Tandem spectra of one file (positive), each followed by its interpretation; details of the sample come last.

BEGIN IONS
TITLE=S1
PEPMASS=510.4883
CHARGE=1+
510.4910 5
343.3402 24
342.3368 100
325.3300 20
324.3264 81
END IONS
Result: Composition C32H64NO3+; not identified further. Confidence 0.95. Retention 420 s.
Peak assignments: 510.4910: precursor; 342.3368: C21H44NO2+; 324.3264: C21H42NO+

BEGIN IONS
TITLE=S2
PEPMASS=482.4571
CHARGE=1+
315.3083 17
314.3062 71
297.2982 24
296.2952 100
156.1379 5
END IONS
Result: Ion C30H60NO3+, likely [M+H]+ of C30H59NO3; structure open. Likely class: Fatty Acyls. Confidence 0.98. Retention 426 s.
Peak assignments: 314.3062: C19H40NO2+; 296.2952: C19H38NO+; 156.1379: C9H18NO+

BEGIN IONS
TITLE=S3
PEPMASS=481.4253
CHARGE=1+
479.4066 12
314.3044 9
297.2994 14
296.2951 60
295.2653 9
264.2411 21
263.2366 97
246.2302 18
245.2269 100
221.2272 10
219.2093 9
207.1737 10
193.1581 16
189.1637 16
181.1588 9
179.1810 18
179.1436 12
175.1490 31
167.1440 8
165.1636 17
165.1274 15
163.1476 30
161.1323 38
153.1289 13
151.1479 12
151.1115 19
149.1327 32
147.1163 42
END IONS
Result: [M+H]+ of C30H56O4; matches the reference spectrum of CCCCCCCCCCCC(=O)OC(CC=CCCCCCCCC(=O)O)CCCCCC. Chain isomers are possible. Retention 439 s.
Peak assignments: 263.2366: C18H31O+; 245.2269: C18H29+; 221.2272: C16H29+; 207.1737: C14H23O+; 193.1581: C13H21O+; 189.1637: C14H21+; 181.1588: C12H21O+; 179.1436: C12H19O+; 175.1490: C13H19+; 167.1440: C11H19O+; 165.1636: C12H21+; 165.1274: C11H17O+; 163.1476: C12H19+; 161.1323: C12H17+; 151.1479: C11H19+; 151.1115: C10H15O+; 149.1327: C11H17+; 147.1163: C11H15+

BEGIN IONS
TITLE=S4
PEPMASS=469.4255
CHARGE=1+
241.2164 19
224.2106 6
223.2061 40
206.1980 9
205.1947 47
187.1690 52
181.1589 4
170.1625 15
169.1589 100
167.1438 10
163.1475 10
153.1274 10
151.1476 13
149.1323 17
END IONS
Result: Level 3: C29H56O4 | [M+H]+ | CCCCCCCCCCCCCCCCCCCC(=O)OC(CCCCCC)CC(=O)O or isomer Branching and double-bond position are not determined by this spectrum. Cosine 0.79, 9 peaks. Retention 440 s.
Peak assignments: 241.2164: C15H29O2+; 223.2061: C15H27O+; 205.1947: C15H25+; 187.1690: C11H23O2+; 169.1589: C11H21O+; 163.1475: C12H19+; 151.1476: C11H19+; 149.1323: C11H17+

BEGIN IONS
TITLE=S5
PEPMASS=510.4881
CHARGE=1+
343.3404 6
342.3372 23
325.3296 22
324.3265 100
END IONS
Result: Composition C32H64NO3+; not identified further. Confidence 0.95. Retention 443 s.
Peak assignments: 342.3372: C21H44NO2+; 324.3265: C21H42NO+

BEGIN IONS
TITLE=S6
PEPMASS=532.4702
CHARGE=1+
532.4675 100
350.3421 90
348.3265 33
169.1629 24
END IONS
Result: Composition C32H63NNaO3+; not identified further. Another ion of the same compound would help confirm this. Confidence 0.93. Retention 445 s.
Peak assignments: 532.4675: precursor; 350.3421: C23H44NO+; 348.3265: C23H42NO+

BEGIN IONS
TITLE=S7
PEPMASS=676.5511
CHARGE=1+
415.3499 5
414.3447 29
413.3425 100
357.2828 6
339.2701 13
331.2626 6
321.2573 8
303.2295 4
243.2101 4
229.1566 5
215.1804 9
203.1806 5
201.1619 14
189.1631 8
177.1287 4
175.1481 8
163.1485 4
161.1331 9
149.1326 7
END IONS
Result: Ion C41H74NO6+, likely [M+NH4]+ of C41H70O6; structure open. Confidence 0.91. Retention 451 s.
Peak assignments: 413.3425: C28H45O2+; 331.2626: C22H35O2+; 321.2573: C24H33+; 243.2101: C18H27+; 215.1804: C16H23+; 189.1631: C14H21+; 175.1481: C13H19+; 163.1485: C12H19+; 161.1331: C12H17+; 149.1326: C11H17+

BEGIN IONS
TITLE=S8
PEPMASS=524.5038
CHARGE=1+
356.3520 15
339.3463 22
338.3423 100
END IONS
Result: Composition C33H66NO3+; not identified further. Likely class: Sphingolipids. Confidence 0.94. Retention 453 s.
Peak assignments: 356.3520: C22H46NO2+; 338.3423: C22H44NO+

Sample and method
Mass spectrometer: maXis
Preparation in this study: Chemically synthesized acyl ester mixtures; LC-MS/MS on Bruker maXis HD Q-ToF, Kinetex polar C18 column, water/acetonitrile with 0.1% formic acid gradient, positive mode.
Run details: material: synthetic acyl ester mixture with fatty acid C11:0; method: LC-MS/MS, maXis Q-ToF, positive mode; run type: standard
Study: Synthetic mixtures of acyl esters
Repository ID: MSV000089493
